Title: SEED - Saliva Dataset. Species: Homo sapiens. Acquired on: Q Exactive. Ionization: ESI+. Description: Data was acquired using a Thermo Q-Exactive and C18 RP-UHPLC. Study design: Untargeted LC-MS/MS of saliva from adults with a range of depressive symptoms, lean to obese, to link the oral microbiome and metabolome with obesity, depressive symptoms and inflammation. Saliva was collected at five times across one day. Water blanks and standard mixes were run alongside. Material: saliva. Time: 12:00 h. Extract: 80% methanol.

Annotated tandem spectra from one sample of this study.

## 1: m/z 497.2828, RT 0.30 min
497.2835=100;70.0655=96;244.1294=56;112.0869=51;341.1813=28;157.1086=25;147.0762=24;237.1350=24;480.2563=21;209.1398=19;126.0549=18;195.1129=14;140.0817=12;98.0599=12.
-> Ion C21H37N8O6+, likely [M+H]+ of C21H36N8O6; structure open.
Fragment ions: 497.2835 C21H37N8O6+ precursor; 480.2563 C21H34N7O6+; 341.1813 C15H25N4O5+; 244.1294 C10H18N3O4+; 237.1350 C11H17N4O2+; 209.1398 C10H17N4O+; 195.1129 C10H15N2O2+; 157.1086 C6H13N4O+; 147.0762 C5H11N2O3+; 140.0817 C6H10N3O+; 126.0549 C6H8NO2+; 112.0869 C5H10N3+; 98.0599 C5H8NO+; 70.0655 C4H8N+

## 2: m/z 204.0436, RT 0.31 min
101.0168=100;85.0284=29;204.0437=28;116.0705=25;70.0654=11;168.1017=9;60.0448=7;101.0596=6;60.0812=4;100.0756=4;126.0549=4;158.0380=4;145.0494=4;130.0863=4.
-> C6H10N3O3S+ fits the precursor and fragments; [M+H]+ of C6H9N3O3S. Structure not assigned.
Fragment ions: 204.0437 C6H10N3O3S+ precursor; 126.0549 C6H8NO2+; 116.0705 C5H10NO2+; 101.0596 C5H9O2+; 101.0168 C3H5N2S+; 100.0756 C5H10NO+; 85.0284 C4H5O2+; 70.0654 C4H8N+; 60.0812 C3H10N+; 60.0448 C2H6NO+

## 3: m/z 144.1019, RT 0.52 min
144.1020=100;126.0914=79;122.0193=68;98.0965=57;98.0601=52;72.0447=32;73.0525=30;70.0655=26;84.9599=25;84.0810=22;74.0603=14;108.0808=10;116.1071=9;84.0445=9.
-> Composition C7H14NO2+; not identified further.
Fragment ions: 144.1020 C7H14NO2+ precursor; 126.0914 C7H12NO+; 116.1071 C6H14NO+; 108.0808 C7H10N+; 98.0965 C6H12N+; 98.0601 C5H8NO+; 84.0810 C5H10N+; 84.0445 C4H6NO+; 74.0603 C3H8NO+; 72.0447 C3H6NO+; 70.0655 C4H8N+

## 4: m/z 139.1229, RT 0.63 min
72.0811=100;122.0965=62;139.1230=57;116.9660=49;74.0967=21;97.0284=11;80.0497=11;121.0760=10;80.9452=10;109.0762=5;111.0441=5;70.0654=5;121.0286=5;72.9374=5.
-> Composition C8H15N2+; not identified further.
Fragment ions: 139.1230 C8H15N2+ precursor; 122.0965 C8H12N+; 109.0762 C6H9N2+; 80.0497 C5H6N+; 74.0967 C4H12N+; 72.0811 C4H10N+; 70.0654 C4H8N+

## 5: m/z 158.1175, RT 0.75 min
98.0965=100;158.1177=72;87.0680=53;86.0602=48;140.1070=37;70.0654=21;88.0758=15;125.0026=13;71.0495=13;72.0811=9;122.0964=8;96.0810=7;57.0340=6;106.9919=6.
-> Ion C8H16NO2+, likely [M+H]+ of C8H15NO2; structure open.
Fragment ions: 158.1177 C8H16NO2+ precursor; 140.1070 C8H14NO+; 122.0964 C8H12N+; 98.0965 C6H12N+; 96.0810 C6H10N+; 88.0758 C4H10NO+; 86.0602 C4H8NO+; 72.0811 C4H10N+; 71.0495 C4H7O+; 70.0654 C4H8N+; 57.0340 C3H5O+

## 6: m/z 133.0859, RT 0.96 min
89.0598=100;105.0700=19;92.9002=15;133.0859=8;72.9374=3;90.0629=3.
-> Ion C6H13O3+, likely [M+H]+ of C6H12O3; structure open.
Candidates for C6H12O3 [M+H]+, with the chance of each: Paraldehyde, CC1OC(C)OC(C)O1: 0.43; 9-Crown-3, C1COCCOCCO1: 0.19; something else: 0.38
Fragment ions: 133.0859 C6H13O3+ precursor; 89.0598 C4H9O2+

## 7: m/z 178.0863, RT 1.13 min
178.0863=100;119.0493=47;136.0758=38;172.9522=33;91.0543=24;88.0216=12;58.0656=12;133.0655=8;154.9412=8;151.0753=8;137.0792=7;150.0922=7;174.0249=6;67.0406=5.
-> Composition C10H12NO2+; not identified further.
Fragment ions: 178.0863 C10H12NO2+ precursor; 151.0753 C9H11O2+; 150.0922 C9H12NO+; 136.0758 C8H10NO+; 133.0655 C9H9O+; 119.0493 C8H7O+; 91.0543 C7H7+; 58.0656 C3H8N+

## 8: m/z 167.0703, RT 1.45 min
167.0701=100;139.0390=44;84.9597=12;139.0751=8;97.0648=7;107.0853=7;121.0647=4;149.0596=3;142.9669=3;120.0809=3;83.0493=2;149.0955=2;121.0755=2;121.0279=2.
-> Best ion formula, uncertain: C9H11O3+.
Fragment ions: 167.0701 C9H11O3+ precursor; 149.0596 C9H9O2+; 139.0751 C8H11O2+; 139.0390 C7H7O3+; 121.0647 C8H9O+; 121.0279 C7H5O2+; 97.0648 C6H9O+; 83.0493 C5H7O+

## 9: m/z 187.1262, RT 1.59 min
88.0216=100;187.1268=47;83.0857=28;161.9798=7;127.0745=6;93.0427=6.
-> Ion C9H19N2S+, likely [M+H]+ of C9H18N2S; structure open.
Candidates for C9H18N2S [M+H]+, with the chance of each: 3-cyclohexyl-1,1-dimethylthiourea, CN(C)C(=S)NC1CCCCC1: 0.28; 3-butyl-2,3,6,7-tetrahydro-1,4-thiazepin-5-amine, CCCCC1CSCCC(N)=N1: 0.04; something else: 0.68
Fragment ions: 187.1268 C9H19N2S+ precursor; 88.0216 C3H6NS+; 83.0857 C6H11+

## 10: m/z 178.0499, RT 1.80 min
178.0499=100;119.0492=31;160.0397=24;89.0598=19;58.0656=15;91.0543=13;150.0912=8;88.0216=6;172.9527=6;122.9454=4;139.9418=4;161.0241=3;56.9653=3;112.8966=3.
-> Composition C9H8NO3+; not identified further.
Fragment ions: 178.0499 C9H8NO3+ precursor; 161.0241 C9H5O3+; 160.0397 C9H6NO2+; 119.0492 C8H7O+; 91.0543 C7H7+

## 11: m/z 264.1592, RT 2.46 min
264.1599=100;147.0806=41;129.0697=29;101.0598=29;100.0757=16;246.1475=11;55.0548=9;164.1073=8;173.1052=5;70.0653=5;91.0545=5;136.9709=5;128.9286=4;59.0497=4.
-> Composition C15H22NO3+; not identified further.
Fragment ions: 264.1599 C15H22NO3+ precursor; 164.1073 C10H14NO+; 147.0806 C10H11O+; 129.0697 C10H9+; 101.0598 C5H9O2+; 100.0757 C5H10NO+; 91.0545 C7H7+; 70.0653 C4H8N+; 59.0497 C3H7O+; 55.0548 C4H7+

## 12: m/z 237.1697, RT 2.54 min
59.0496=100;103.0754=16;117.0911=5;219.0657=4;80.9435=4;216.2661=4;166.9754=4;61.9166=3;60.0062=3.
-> Ion C11H25O5+, likely [M+H]+ of C11H24O5; structure open. Likely class: Organooxygen compounds.
Fragment ions: 117.0911 C6H13O2+; 103.0754 C5H11O2+; 59.0496 C3H7O+
